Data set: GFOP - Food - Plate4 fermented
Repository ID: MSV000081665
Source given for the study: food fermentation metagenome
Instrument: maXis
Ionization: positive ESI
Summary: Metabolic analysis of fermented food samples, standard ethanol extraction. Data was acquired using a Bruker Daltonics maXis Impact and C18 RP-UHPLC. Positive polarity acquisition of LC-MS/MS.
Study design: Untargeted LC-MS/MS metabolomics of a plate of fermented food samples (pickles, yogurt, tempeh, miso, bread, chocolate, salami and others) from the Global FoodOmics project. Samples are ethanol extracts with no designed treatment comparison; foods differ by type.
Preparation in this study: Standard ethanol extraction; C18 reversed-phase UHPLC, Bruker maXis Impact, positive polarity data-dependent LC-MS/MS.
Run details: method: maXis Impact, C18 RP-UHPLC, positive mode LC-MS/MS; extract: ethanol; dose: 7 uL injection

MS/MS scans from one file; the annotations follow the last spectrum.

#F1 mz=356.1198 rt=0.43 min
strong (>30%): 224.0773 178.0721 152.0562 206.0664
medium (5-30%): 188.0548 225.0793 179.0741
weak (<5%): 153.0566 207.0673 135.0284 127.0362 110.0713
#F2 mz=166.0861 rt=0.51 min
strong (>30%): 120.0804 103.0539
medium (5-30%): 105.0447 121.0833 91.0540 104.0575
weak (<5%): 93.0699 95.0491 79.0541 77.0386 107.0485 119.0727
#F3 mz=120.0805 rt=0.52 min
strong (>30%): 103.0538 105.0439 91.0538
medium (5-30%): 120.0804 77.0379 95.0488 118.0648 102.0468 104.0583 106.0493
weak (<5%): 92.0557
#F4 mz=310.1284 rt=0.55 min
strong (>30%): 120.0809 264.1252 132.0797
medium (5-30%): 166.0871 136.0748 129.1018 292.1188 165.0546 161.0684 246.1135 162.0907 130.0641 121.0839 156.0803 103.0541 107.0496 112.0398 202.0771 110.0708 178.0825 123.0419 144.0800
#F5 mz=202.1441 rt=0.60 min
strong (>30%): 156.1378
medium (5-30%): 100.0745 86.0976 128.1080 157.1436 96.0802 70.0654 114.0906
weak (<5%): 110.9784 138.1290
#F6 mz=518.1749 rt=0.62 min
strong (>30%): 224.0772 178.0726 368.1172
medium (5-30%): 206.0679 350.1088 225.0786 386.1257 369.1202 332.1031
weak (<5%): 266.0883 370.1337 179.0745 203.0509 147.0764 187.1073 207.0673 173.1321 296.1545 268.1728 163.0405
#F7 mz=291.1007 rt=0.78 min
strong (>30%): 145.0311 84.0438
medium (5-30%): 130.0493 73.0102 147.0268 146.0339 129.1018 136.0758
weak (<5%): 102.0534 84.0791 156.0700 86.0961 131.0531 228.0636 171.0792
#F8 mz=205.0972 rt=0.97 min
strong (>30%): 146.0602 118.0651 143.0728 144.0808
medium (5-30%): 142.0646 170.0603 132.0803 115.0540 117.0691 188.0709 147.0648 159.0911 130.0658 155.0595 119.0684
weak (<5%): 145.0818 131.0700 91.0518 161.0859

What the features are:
F1 (356.1198): C13H18N5O7+; most likely C13H17N5O7 as [M+H]+. No structure assigned. Likely class: Purine nucleosides.
Chance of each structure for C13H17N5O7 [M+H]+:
  24% CC(Nc1nc(O)c2ncn(C3OC(CO)C(O)C3O)c2n1)C(=O)O
  4% O=C(O)CCNc1nc2c(ncn2C2OC(CO)C(O)C2O)c(=O)[nH]1
  4% CC(=O)C(O)Nc1nc2c(ncn2C2OC(CO)C(O)C2O)c(=O)[nH]1 (in silico)
  68% something else
Peak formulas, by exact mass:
  m/z 152.0562 C5H6N5O+
  m/z 178.0721 C7H8N5O+ loss of C6H10O6
  m/z 188.0548 C7H10NO5+ loss of C6H8N4O2
  m/z 206.0664 C8H8N5O2+ loss of C5H10O5
  m/z 224.0773 C8H10N5O3+ loss of C5H8O4
F2 (166.0861): [M+H]+, C9H11NO2, NC(Cc1ccccc1)C(=O)O, Phenylalanine [level 2]. Class: Organic acids and derivatives / Carboxylic acids and derivatives. Possibly an in-source product of F4.
Peak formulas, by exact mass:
  m/z 79.0541 C6H7+ from *c1ccccc1
  m/z 91.0540 C7H7+ benzyl/tropylium
  m/z 93.0699 C7H9+ from *Cc1ccccc1
  m/z 95.0491 C6H7O+ loss of C3H5NO
  m/z 103.0539 C8H7+ loss of CH5NO2
  m/z 120.0804 C8H10N+ phenylalanine immonium
F3 (120.0805): Ion formula C8H10N+; adduct and structure open. May be an in-source fragment.
Peak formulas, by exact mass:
  m/z 77.0379 C6H5+ loss of C2H5N
  m/z 91.0538 C7H7+ loss of CH3N
  m/z 102.0468 C8H6+•
  m/z 103.0538 C8H7+ loss of NH3
  m/z 120.0804 C8H10N+ precursor
F4 (310.1284): Ion formula C15H20NO6+; adduct and structure open.
Peak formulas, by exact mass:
  m/z 103.0541 C8H7+
  m/z 107.0496 C7H7O+
  m/z 112.0398 C5H6NO2+ loss of C10H14O4
  m/z 120.0809 C8H10N+ loss of C7H10O6
  m/z 130.0641 C9H8N+ loss of C6H12O6
  m/z 132.0797 C9H10N+ loss of C6H10O6
  m/z 136.0748 C8H10NO+ loss of C7H10O5
  m/z 144.0800 C10H10N+ loss of C5H10O6
  m/z 156.0803 C11H10N+ loss of C4H10O6
  m/z 162.0907 C10H12NO+ loss of C5H8O5
  m/z 165.0546 C9H9O3+ loss of C6H11NO3
F5 (202.1441): C10H20NO3+; most likely C10H19NO3 as [M+H]+. No structure assigned. Likely class: Carboxylic acids and derivatives.
Chance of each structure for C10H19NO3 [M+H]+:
  8% CC(=O)C(C)NC(CC(C)C)C(=O)O (in silico)
  7% CCC(C)C(NC(C)C(C)=O)C(=O)O (in silico)
  85% something else
Peak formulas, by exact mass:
  m/z 70.0654 C4H8N+ loss of C6H12O3
  m/z 96.0802 C6H10N+ loss of C4H10O3
  m/z 100.0745 C5H10NO+ loss of C5H10O2
  m/z 114.0906 C6H12NO+ loss of C4H8O2
  m/z 156.1378 C9H18NO+ loss of CH2O2
F6 (518.1749): Unknown.
F7 (291.1007): [M+H]+ of C11H18N2O5S. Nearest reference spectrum Glutamyl-S-allylcysteine, C(=O)(CCC(N)C(=O)O)NC(CSCC=C)C(=O)O; the fit is partial, so an isomer is as likely. (Organic acids and derivatives > Carboxylic acids and derivatives).
Peak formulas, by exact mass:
  m/z 73.0102 C3H5S+
  m/z 84.0438 C4H6NO+
  m/z 130.0493 C5H8NO3+ loss of C6H11NO2S
  m/z 145.0311 C6H9O2S+ loss of C5H10N2O3
F8 (205.0972): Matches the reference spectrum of Tryptophan. Formula C11H12N2O2, ion [M+H]+, structure c1ccc2[nH]cc(CC(N)C(=O)O)c2c1.
Peak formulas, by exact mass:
  m/z 115.0540 C9H7+ loss of C2H6N2O2
  m/z 117.0691 C9H9+ loss of C2H4N2O2
  m/z 118.0651 C8H8N+ from *c1c[nH]c2ccccc12
  m/z 132.0803 C9H10N+ from *Cc1c[nH]c2ccccc12
  m/z 142.0646 C10H8N+ loss of CH5NO2
  m/z 143.0728 C10H9N+•
  m/z 144.0808 C10H10N+ loss of CH3NO2
  m/z 146.0602 C9H8NO+ loss of C2H5NO
  m/z 159.0911 C10H11N2+ tryptophan immonium
  m/z 170.0603 C11H8NO+ loss of H2O + NH3
  m/z 188.0709 C11H10NO2+ loss of NH3
